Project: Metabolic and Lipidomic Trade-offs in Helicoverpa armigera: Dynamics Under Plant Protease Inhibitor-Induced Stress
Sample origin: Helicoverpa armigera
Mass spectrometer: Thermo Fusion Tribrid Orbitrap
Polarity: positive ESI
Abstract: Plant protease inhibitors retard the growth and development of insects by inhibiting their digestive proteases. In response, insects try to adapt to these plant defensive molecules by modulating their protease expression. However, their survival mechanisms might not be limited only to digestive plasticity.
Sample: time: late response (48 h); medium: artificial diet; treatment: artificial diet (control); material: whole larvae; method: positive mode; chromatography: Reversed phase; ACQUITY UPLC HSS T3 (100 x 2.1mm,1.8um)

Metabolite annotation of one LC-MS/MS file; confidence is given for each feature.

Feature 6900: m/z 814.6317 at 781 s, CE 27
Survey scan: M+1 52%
184.0720	100	C5H15NO4P+
Likely formula C46H88NO8P ([M+H]+, ion C46H89NO8P+). Likely class: Glycerophospholipids. Confidence 0.92.

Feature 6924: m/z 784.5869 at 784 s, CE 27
86.0959	4	C5H12N+
184.0720	100	C5H15NO4P+
337.2711	27	C21H37O3+
448.3518	8	C24H51NO4P+
Likely formula C44H82NO8P ([M+H]+, ion C44H83NO8P+). Likely class: Glycerophospholipids. Confidence 0.98.

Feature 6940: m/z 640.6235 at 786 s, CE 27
95.0850	8	C7H11+
238.2512	10	C16H32N+
256.2616	14	C16H34NO+
311.2921	8	C20H39O2+
339.2868	100	C21H39O3+
341.3024	95	C21H41O3+
384.3808	7	C24H50NO2+
604.5984	6	C40H78NO2+ (2 H2O lost)
605.5460	82
622.6088	79	C40H80NO3+ (H2O lost)
Composition C40H82NO4+; not identified further. Likely class: Glycerolipids. Confidence 0.97.
